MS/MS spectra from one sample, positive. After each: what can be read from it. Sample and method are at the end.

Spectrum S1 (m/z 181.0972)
80.0496/12 <C5H6N+ (C4H7NO2 lost)>
135.0804/4
135.0914/14 <C8H11N2+ (CH2O2 lost)>
137.1072/100 <C8H13N2+ (CO2 lost)>
153.1021/98 <C8H13N2O+ (CO lost)>
163.0865/7 <C9H11N2O+ (H2O lost)>
163.1230/10
181.0969/75 <C9H13N2O2+ (precursor)>
Assignment: The ion is C9H13N2O2+. Likely class: Diazines. It comes off at 242 s.

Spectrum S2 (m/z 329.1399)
182.0959/1 <C13H12N+ (C7H5N3O lost)>
258.1023/2 <C17H12N3+ (C3H5NO lost)>
259.1101/4 <C17H13N3+•>
272.1184/1 <C18H14N3+ (C2H3NO lost)>
273.1260/9 <C18H15N3+•>
283.1101/1
284.1182/19 <C19H14N3+ (CH3NO lost)>
285.1611/1
286.1335/3 <C19H16N3+ (HNCO lost)>
300.1128/4 <C19H14N3O+ (CH3N lost)>
301.1476/1
311.1299/16 <C20H15N4+ (H2O lost)>
312.1135/2 <C20H14N3O+ (NH3 lost)>
329.1407/100 <C20H17N4O+ (precursor)>
Assignment: The ion is C20H17N4O+. It comes off at 237 s.

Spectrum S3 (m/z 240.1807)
89.0597/3
103.0753/100 <C5H11O2+ (piece *CCOCCOC)>
147.1015/18 <C7H15O3+ (piece *CCOCCOCCOC)>
223.1540/13 <C10H23O5+ (NH3 lost)>
Assignment: Best structure, with high confidence: Tetraglyme, COCCOCCOCCOCCOC (C10H22O5, [M+NH4]+). Likely class: Organooxygen compounds. It comes off at 226 s.
Ranked candidates for C10H22O5 [M+NH4]+: Tetraglyme, COCCOCCOCCOCCOC 0.97; none of these 0.03

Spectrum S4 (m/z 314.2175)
89.0597/71 <C4H9O2+>
103.0753/100 <C5H11O2+>
133.0858/52 <C6H13O3+ (C7H19NO4 lost)>
147.1014/33 <C7H15O3+ (C6H17NO4 lost)>
177.1124/13
233.1172/7
251.0914/8
261.1122/7
279.1223/14
296.0982/15
296.1305/12
297.0953/11
297.1350/10
297.1907/57 <C13H29O7+ (NH3 lost)>
Assignment: C13H32NO7+; most likely C13H28O7 as [M+NH4]+. No structure assigned. It comes off at 222 s.
Ranked candidates for C13H28O7 [M+NH4]+: hexaethylene glycol monomethyl ether, COCCOCCOCCOCCOCCOCCO 0.46; none of these 0.54

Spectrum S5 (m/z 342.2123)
87.0442/100 <C4H7O2+>
89.0597/9 <C4H9O2+>
98.0965/4
133.0859/5 <C6H13O3+>
144.1019/8
145.1055/5
160.0755/5 <C10H10NO+ (C4H22O7 lost)>
170.1174/8 <C9H16NO2+ (C5H16O6 lost)>
171.1210/9
175.0990/3
307.1185/4
325.1289/3
325.1864/5 <C14H29O8+ (NH3 lost)>
342.2101/6 <C14H32NO8+ (precursor)>
Assignment: C14H32NO8+; most likely C14H28O8 as [M+NH4]+. No structure assigned. It comes off at 244 s.
Ranked candidates for C14H28O8 [M+NH4]+: formylmethyl hexaethylene glycol, O=CCOCCOCCOCCOCCOCCOCCO 0.10; CC(=O)OCCOCCOCCOCCOCCOCCO (in silico) 0.03; none of these 0.87

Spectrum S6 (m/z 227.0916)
95.0491/4 <C6H7O+ (C5H8O4 lost)>
123.0439/12 <C7H7O2+ (C4H8O3 lost)>
135.0806/4
140.0466/45 <C7H8O3+•>
155.0702/81 <C8H11O3+ (C3H4O2 lost)>
163.0751/5 <C10H11O2+ (CH2O2 + H2O lost)>
167.0698/6 <C9H11O3+ (C2H4O2 lost)>
181.0494/100 <C9H9O4+ (C2H6O lost)>
209.0807/31 <C11H13O4+ (H2O lost)>
Assignment: C11H15O5+; most likely C11H14O5 as [M+H]+. No structure assigned. Likely class: Organooxygen compounds. It comes off at 228 s.
Ranked candidates for C11H14O5 [M+H]+: COc1cc(C(=O)CCO)cc(OC)c1O 0.40; none of these 0.60

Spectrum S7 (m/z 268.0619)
98.0965/36 <C6H12N+ (C4HF3O2S lost)>
116.1070/40
136.0757/16 <C8H10NO+ (C2H3F3OS lost)>
139.0309/3
145.0648/71 <C10H9O+ (H4F3NOS lost)>
165.0546/18 <C7H11F2S+ (C3H2FNO2 lost)>
191.0702/100 <C9H13F2S+ (CFNO2 lost)>
205.0710/44 <C9H10F3NO+•>
208.0964/3
222.0681/4
226.1075/40
250.1435/9
Assignment: Formula C10H12F3NO2S ([M+H]+), rings plus double bonds: 4. No structure assigned. It comes off at 207 s.

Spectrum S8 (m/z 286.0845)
139.0310/35 <C8H8Cl+ (C5H9NO4 lost)>
147.0680/5
166.0418/3
176.0559/9
182.0368/14 <C9H9ClNO+ (C4H8O3 lost)>
194.0659/22
222.0683/52 <C12H13ClNO+ (CH2O2 + H2O lost)>
240.0792/15 <C12H15ClNO2+ (CH2O2 lost)>
250.0748/14
268.0732/100 <C13H15ClNO3+ (H2O lost)>
Assignment: C13H17ClNO4+; most likely C13H16ClNO4 as [M+H]+. No structure assigned. It comes off at 207 s.

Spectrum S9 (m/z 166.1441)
89.0598/5 <C4H9O2+ (C3H11NO lost)>
103.0754/100 <C5H11O2+ (C2H9NO lost)>
117.0910/28 <C6H13O2+ (CH7NO lost)>
148.0757/4
149.1173/30 <C7H17O3+ (NH3 lost)>
Assignment: C7H20NO3+; most likely C7H16O3 as [M+NH4]+. No structure assigned. It comes off at 216 s.
Ranked candidates for C7H16O3 [M+NH4]+: 1-ethoxy-2-(2-methoxyethoxy)ethane, CCOCCOCCOC 0.07; 1-ethoxy-2,3-dimethoxypropane, CCOCC(COC)OC 0.03; none of these 0.90

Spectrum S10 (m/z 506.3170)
83.0493/4
87.0442/12 <C4H7O2+>
89.0598/96 <C4H9O2+>
101.0597/14 <C5H9O2+>
133.0859/100 <C6H13O3+>
145.0856/18 <C7H13O3+>
177.1119/19 <C8H17O4+>
189.1124/9 <C9H17O4+>
195.1226/7 <C8H19O5+>
213.1591/8
251.1491/4
295.1746/4
471.1257/4
489.2895/23 <C21H45O12+ (NH3 lost)>
Assignment: C21H48NO12+; most likely C21H44O12 as [M+NH4]+. No structure assigned. It comes off at 231 s.
Ranked candidates for C21H44O12 [M+NH4]+: OCCOCCOCCOCCOCCOCC(O)COCCOCCOCCOCCO (in silico) 0.06; OCCOCCOCCOCCOCCOCCOCC(O)COCCOCCOCCO (in silico) 0.06; none of these 0.88

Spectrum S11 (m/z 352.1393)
95.0854/3
154.0498/4
212.1065/4 <C14H14NO+ (C3H8O6 lost)>
222.1486/3
229.1080/6 <C11H17O5+ (C6H5NO2 lost)>
231.1010/3
260.1278/15 <C15H18NO3+ (C2H4O4 lost)>
288.1232/21 <C16H18NO4+ (CH2O2 + H2O lost)>
306.1365/5
316.1195/6
334.1289/100 <C17H20NO6+ (H2O lost)>
334.1667/6
335.1156/4
352.1400/75 <C17H22NO7+ (precursor)>
Assignment: The ion is C17H22NO7+. It comes off at 223 s.

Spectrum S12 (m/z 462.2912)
87.0440/11 <C4H7O2+>
89.0598/92 <C4H9O2+>
99.0440/8 <C5H7O2+>
101.0597/16 <C5H9O2+>
133.0859/100 <C6H13O3+>
145.0859/23 <C7H13O3+>
177.1125/15 <C8H17O4+>
195.1222/7 <C8H19O5+>
381.1170/8
409.1067/7
427.1173/13
444.1212/11
444.1842/11
445.2659/26
Assignment: C19H44NO11+; most likely C19H40O11 as [M+NH4]+. No structure assigned. It comes off at 218 s.

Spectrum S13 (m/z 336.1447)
81.0701/5 <C6H9+>
102.0551/7 <C4H8NO2+>
109.0649/10 <C7H9O+>
127.0754/6 <C7H11O2+>
154.0498/6 <C7H8NO3+ (C10H14O3 lost)>
182.0813/47 <C9H12NO3+ (C8H10O3 lost)>
191.0818/5
239.1185/5
272.1301/5
290.1393/14 <C16H20NO4+ (CH2O2 lost)>
300.1246/5
318.1363/16
318.1747/6
336.1452/100 <C17H22NO6+ (precursor)>
Assignment: C17H22NO6+; most likely C17H21NO6 as [M+H]+. No structure assigned. It comes off at 207 s.

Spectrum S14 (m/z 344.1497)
200.1068/8 <C13H14NO+ (C6H8O4 lost)>
208.9999/4
228.1019/24 <C14H14NO2+ (C5H8O3 lost)>
326.1388/100 <C19H20NO4+ (H2O lost)>
344.1509/51 <C19H22NO5+ (precursor)>
Assignment: Best ion formula, uncertain: C19H22NO5+. It comes off at 227 s.

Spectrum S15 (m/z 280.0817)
136.0757/46 <C8H10NO+ (C5H4O5 lost)>
148.0756/22 <C9H10NO+ (C4H4O5 lost)>
160.0757/20 <C10H10NO+ (C3H4O5 lost)>
162.0550/19 <C9H8NO2+ (C4H6O4 lost)>
162.0913/16 <C10H12NO+ (C3H2O5 lost)>
164.0704/25 <C9H10NO2+ (C4H4O4 lost)>
178.0861/19 <C10H12NO2+ (C3H2O4 lost)>
188.0704/21 <C11H10NO2+ (C2H4O4 lost)>
190.0861/22 <C11H12NO2+ (C2H2O4 lost)>
192.0653/28 <C10H10NO3+ (C3H4O3 lost)>
206.0811/48 <C11H12NO3+ (C2H2O3 lost)>
216.0656/18 <C12H10NO3+ (CH2O2 + H2O lost)>
234.0761/100 <C12H12NO4+ (CH2O2 lost)>
280.0819/52 <C13H14NO6+ (precursor)>
Assignment: The ion is C13H14NO6+. It comes off at 237 s.

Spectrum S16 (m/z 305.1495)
110.0601/4 <C6H8NO+ (C10H13NO3 lost)>
136.0756/4 <C8H10NO+ (C8H11NO3 lost)>
137.0597/4 <C8H9O2+ (C8H12N2O2 lost)>
164.0706/11 <C9H10NO2+ (C7H11NO2 lost)>
196.0965/5 <C10H14NO3+ (C6H7NO lost)>
218.0809/4 <C12H12NO3+ (C4H9NO lost)>
228.1024/5 <C14H14NO2+ (C2H7NO2 lost)>
245.1300/2
256.0968/5 <C15H14NO3+ (CH7NO lost)>
273.1232/16 <C15H17N2O3+ (CH4O lost)>
287.1017/2
287.1385/10 <C16H19N2O3+ (H2O lost)>
288.1228/20 <C16H18NO4+ (NH3 lost)>
305.1498/100 <C16H21N2O4+ (precursor)>
Assignment: The ion is C16H21N2O4+. It comes off at 243 s.

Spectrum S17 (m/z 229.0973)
110.0601/3 <C6H8NO+ (C7H5NO lost)>
114.0550/3 <C5H8NO2+ (C8H5N lost)>
127.0390/2
149.1073/10
156.0653/4
165.0910/3
168.0417/2
169.0496/6
173.0921/7
182.0839/2
183.0915/44 <C12H11N2+ (CH2O2 lost)>
188.0706/2 <C11H10NO2+ (C2H3N lost)>
211.0858/11 <C13H11N2O+ (H2O lost)>
229.0975/100 <C13H13N2O2+ (precursor)>
Assignment: C13H13N2O2+; most likely C13H12N2O2 as [M+H]+. No structure assigned. It comes off at 227 s.

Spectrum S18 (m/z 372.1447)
266.0809/3 <C16H12NO3+ (C4H10O3 lost)>
266.1170/2 <C17H16NO2+ (C3H6O4 lost)>
291.1226/4 <C16H19O5+ (C4H3NO lost)>
294.1129/3 <C18H16NO3+ (C2H6O3 lost)>
308.1281/3 <C19H18NO3+ (CH2O2 + H2O lost)>
309.1332/3
312.1228/12 <C18H18NO4+ (C2H4O2 lost)>
319.1176/3 <C17H19O6+ (C3H3N lost)>
336.1227/9 <C20H18NO4+ (2 H2O lost)>
337.0903/2
337.1284/6
354.1346/13 <C20H20NO5+ (H2O lost)>
355.1397/3
372.1450/100 <C20H22NO6+ (precursor)>
Assignment: C20H22NO6+; most likely C20H21NO6 as [M+H]+. No structure assigned. It comes off at 228 s.
Ranked candidates for C20H21NO6 [M+H]+: Divergolide M, CCC(C=CC(=O)O)CCC(=O)c1c(O)c(C)cc2c1C(=O)C=C(N)C2=O 0.10; none of these 0.90

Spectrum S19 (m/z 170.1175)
79.0543/39 <C6H7+ (C3H9NO2 lost)>
81.0699/13 <C6H9+ (C3H7NO2 lost)>
83.0856/60 <C6H11+ (C3H5NO2 lost)>
86.0600/13 <C4H8NO+ (C5H8O lost)>
93.0698/18 <C7H9+ (C2H7NO2 lost)>
97.1011/100 <C7H13+ (C2H3NO2 lost)>
100.1119/13 <C6H14N+ (C3H2O2 lost)>
107.0854/92 <C8H11+ (CH5NO2 lost)>
124.1120/51 <C8H14N+ (CH2O2 lost)>
125.0959/92 <C8H13O+ (CH3NO lost)>
135.0802/42 <C9H11O+ (H2O + NH3 lost)>
142.1225/33 <C8H16NO+ (CO lost)>
153.0908/19 <C9H13O2+ (NH3 lost)>
170.1173/70 <C9H16NO2+ (precursor)>
Assignment: The ion is C9H16NO2+. It comes off at 245 s.

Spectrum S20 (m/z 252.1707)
109.0760/100 <C6H9N2+ (C7H13NO2 lost)>
110.0600/5 <C6H8NO+ (C7H14N2O lost)>
126.0912/9 <C7H12NO+ (C6H10N2O lost)>
127.0864/6 <C6H11N2O+ (C7H11NO lost)>
194.1173/48 <C11H16NO2+ (C2H6N2 lost)>
202.1051/3
206.1163/3
207.1131/6 <C11H15N2O2+ (C2H7N lost)>
220.1161/4
234.0761/3
234.1118/6
234.1607/25 <C13H20N3O+ (H2O lost)>
235.1441/19 <C13H19N2O2+ (NH3 lost)>
252.1715/55 <C13H22N3O2+ (precursor)>
Assignment: Best ion formula, uncertain: C13H22N3O2+. This ion alone may not settle the call. It comes off at 236 s.

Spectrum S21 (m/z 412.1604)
271.0965/28 <C16H15O4+ (C3H11NO5 lost)>
285.1118/30 <C17H17O4+ (C2H9NO5 lost)>
303.1229/29 <C17H19O5+ (C2H7NO4 lost)>
313.1065/27 <C18H17O5+ (CH9NO4 lost)>
313.1437/25
331.1172/53 <C18H19O6+ (CH7NO3 lost)>
331.1546/26
349.1285/64 <C18H21O7+ (CH5NO2 lost)>
359.1124/57 <C19H19O7+ (2 H2O + NH3 lost)>
359.1500/41
377.1230/100 <C19H21O8+ (H2O + NH3 lost)>
377.1613/56
394.1505/28 <C19H24NO8+ (H2O lost)>
395.1297/76
Assignment: The ion is C19H26NO9+. It comes off at 230 s.

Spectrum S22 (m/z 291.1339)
98.0962/2 <C6H12N+ (C9H7NO4 lost)>
134.0599/2 <C8H8NO+ (C7H11NO3 lost)>
166.0865/3 <C9H12NO2+ (C6H7NO2 lost)>
166.1220/2 <C10H16NO+ (C5H3NO3 lost)>
205.0973/7 <C11H13N2O2+ (C4H6O2 lost)>
217.0986/4
231.1159/2
245.1282/8 <C14H17N2O2+ (CH2O2 lost)>
247.1431/2
259.1077/5 <C14H15N2O3+ (CH4O lost)>
273.0622/6
273.1231/33 <C15H17N2O3+ (H2O lost)>
273.1582/3
291.1343/100 <C15H19N2O4+ (precursor)>
Assignment: The ion is C15H19N2O4+. It comes off at 235 s.

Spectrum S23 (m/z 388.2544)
87.0442/4
89.0598/100 <C4H9O2+ (piece *CCOCCO)>
133.0859/70 <C6H13O3+ (piece *CCOCCOCCO)>
177.1121/21 <C8H17O4+ (piece *CCOCCOCCOCCO)>
283.1751/3
371.2277/27 <C16H35O9+ (NH3 lost)>
Assignment: Best structure, with high confidence: Octaethylene glycol, OCCOCCOCCOCCOCCOCCOCCOCCO (C16H34O9, [M+NH4]+). Likely class: Organooxygen compounds. It comes off at 217 s.
Ranked candidates for C16H34O9 [M+NH4]+: Octaethylene glycol, OCCOCCOCCOCCOCCOCCOCCOCCO 0.91; none of these 0.09

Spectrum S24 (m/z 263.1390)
160.0756/8 <C10H10NO+ (C4H9NO2 lost)>
161.0707/13 <C9H9N2O+ (C5H10O2 lost)>
171.0554/9
173.0835/9
201.1392/6 <C13H17N2+ (CH2O3 lost)>
202.1224/91 <C13H16NO+ (CH3NO2 lost)>
203.0828/9
220.1080/6
231.1129/10 <C13H15N2O2+ (CH4O lost)>
245.0918/8
245.1282/15 <C14H17N2O2+ (H2O lost)>
246.0868/7
246.1131/6 <C14H16NO3+ (NH3 lost)>
263.1400/100 <C14H19N2O3+ (precursor)>
Assignment: The ion is C14H19N2O3+. It comes off at 235 s.

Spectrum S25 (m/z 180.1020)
92.0495/4
124.0757/3
152.1070/100 <C9H14NO+ (CO lost)>
180.1018/77 <C10H14NO2+ (precursor)>
Assignment: Best structure, with high confidence: fusaric acid, CCCCc1ccc(C(=O)O)nc1 (C10H13NO2, [M+H]+). Likely class: Pyridines and derivatives. It comes off at 238 s.
Ranked candidates for C10H13NO2 [M+H]+: fusaric acid, CCCCc1ccc(C(=O)O)nc1 0.95; none of these 0.05

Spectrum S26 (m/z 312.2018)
83.0493/6 <C5H7O+>
85.0284/6 <C4H5O2+>
87.0441/100 <C4H7O2+>
89.0597/7 <C4H9O2+>
111.0441/8 <C6H7O2+>
131.0703/7 <C6H11O3+ (C7H19NO4 lost)>
143.0702/10 <C7H11O3+ (C6H19NO4 lost)>
161.0811/5 <C7H13O4+ (C6H17NO3 lost)>
169.0858/14 <C9H13O3+ (C4H17NO4 lost)>
175.0965/24
203.0912/9
263.1487/6 <C12H23O6+ (CH7NO lost)>
277.1074/6
295.1182/7
Assignment: C13H30NO7+; most likely C13H26O7 as [M+NH4]+. No structure assigned. It comes off at 241 s.

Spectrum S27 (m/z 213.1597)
93.0699/8 <C7H9+ (C4H12N2O2 lost)>
107.0855/12 <C8H11+ (C3H10N2O2 lost)>
113.0709/22 <C5H9N2O+ (C6H12O lost)>
135.1168/24 <C10H15+ (CH6N2O2 lost)>
139.0864/6 <C7H11N2O+ (C4H10O lost)>
149.0957/9 <C10H13O+ (CH8N2O lost)>
152.1431/6 <C10H18N+ (CH3NO2 lost)>
153.0909/7 <C9H13O2+ (C2H8N2 lost)>
167.0701/7
167.1064/13 <C10H15O2+ (CH6N2 lost)>
167.1539/15 <C10H19N2+ (CH2O2 lost)>
195.1031/7
195.1489/35 <C11H19N2O+ (H2O lost)>
213.1594/100 <C11H21N2O2+ (precursor)>
Assignment: The ion is C11H21N2O2+. It comes off at 237 s.

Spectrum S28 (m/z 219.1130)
132.0807/10 <C9H10N+ (C3H5NO2 lost)>
144.0808/25 <C10H10N+ (C2H5NO2 lost)>
145.1012/3
159.0918/30 <C10H11N2+ (C2H4O2 lost)>
160.0757/36 <C10H10NO+ (C2H5NO lost)>
170.0597/5 <C11H8NO+ (CH7NO lost)>
173.0941/3
173.1091/3
177.1027/14
188.0706/99 <C11H10NO2+ (CH5N lost)>
191.1182/22
201.0681/3
201.1032/15
219.1129/100 <C12H15N2O2+ (precursor)>
Assignment: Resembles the [M+H]+ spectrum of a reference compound (O=C(O)CNCc1c[nH]c2ccccc12, m/z 205.0972); the precursor differs by +CH2. Likely C12H14N2O2, observed as [M+H]+. The link is tentative. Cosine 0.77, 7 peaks. It comes off at 240 s.

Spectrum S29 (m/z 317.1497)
138.0910/4 <C8H12NO+ (C9H9NO3 lost)>
162.0548/3 <C9H8NO2+ (C8H13NO2 lost)>
217.0974/1 <C12H13N2O2+ (C5H8O2 lost)>
257.1277/1 <C15H17N2O2+ (C2H4O2 lost)>
271.1059/1
271.1426/2
273.1213/1
273.1604/2 <C16H21N2O2+ (CO2 lost)>
281.1282/3 <C17H17N2O2+ (2 H2O lost)>
285.0883/1
285.1242/1 <C16H17N2O3+ (CH4O lost)>
299.1035/5
299.1388/9 <C17H19N2O3+ (H2O lost)>
317.1505/100 <C17H21N2O4+ (precursor)>
Assignment: The ion is C17H21N2O4+. It comes off at 235 s.

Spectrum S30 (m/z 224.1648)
99.0441/2 <C5H7O2+ (C8H15N lost)>
121.0648/21 <C8H9O+ (C5H13NO lost)>
136.1120/19 <C9H14N+ (C4H8O2 lost)>
150.1275/2 <C10H16N+ (C3H6O2 lost)>
151.1356/4
152.1434/6 <C10H18N+ (C3H4O2 lost)>
178.1223/8 <C11H16NO+ (C2H6O lost)>
195.1254/4 <C11H17NO2+•>
196.1332/21 <C11H18NO2+ (C2H4 lost)>
206.0809/4
206.1165/3
206.1539/8 <C13H20NO+ (H2O lost)>
207.0997/4
224.1645/100 <C13H22NO2+ (precursor)>
Assignment: C13H22NO2+; most likely C13H21NO2 as [M+H]+. No structure assigned. It comes off at 219 s.

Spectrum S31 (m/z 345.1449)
166.0501/1 <C8H8NO3+ (C10H13NO2 lost)>
237.1397/2
265.1328/2 <C17H17N2O+ (CH4O4 lost)>
281.1304/2
283.1105/1
283.1441/24 <C17H19N2O2+ (CH2O3 lost)>
299.1387/3 <C17H19N2O3+ (CH2O2 lost)>
301.1561/2
309.1236/14 <C18H17N2O3+ (2 H2O lost)>
313.0831/2
327.0984/3
327.1342/24 <C18H19N2O4+ (H2O lost)>
327.1689/2
345.1461/100 <C18H21N2O5+ (precursor)>
Assignment: The ion is C18H21N2O5+. It comes off at 212 s.

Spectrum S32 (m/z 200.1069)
81.0700/4
105.0699/100 <C8H9+ (C5H5NO lost)>
200.1069/56 <C13H14NO+ (precursor)>
Assignment: The ion is C13H14NO+. It comes off at 244 s.

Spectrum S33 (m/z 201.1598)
113.1073/36 <C6H13N2+ (C4H8O2 lost)>
114.0913/100 <C6H12NO+ (C4H9NO lost)>
131.1179/29 <C6H15N2O+ (C4H6O lost)>
201.1596/11 <C10H21N2O2+ (precursor)>
Assignment: C10H21N2O2+; most likely C10H20N2O2 as [M+H]+. No structure assigned. It comes off at 213 s.

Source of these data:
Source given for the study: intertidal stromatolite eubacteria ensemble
Acquired on: Q Exactive
Study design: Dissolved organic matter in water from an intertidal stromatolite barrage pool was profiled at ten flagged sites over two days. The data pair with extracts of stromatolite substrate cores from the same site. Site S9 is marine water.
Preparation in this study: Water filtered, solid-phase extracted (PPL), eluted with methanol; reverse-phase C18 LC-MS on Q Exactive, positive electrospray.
Setting: stromatolite barrage pool
Material: pool water (dissolved organic matter)
Method: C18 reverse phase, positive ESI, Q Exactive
Site: S1
Extract: methanol (100%)
Dataset: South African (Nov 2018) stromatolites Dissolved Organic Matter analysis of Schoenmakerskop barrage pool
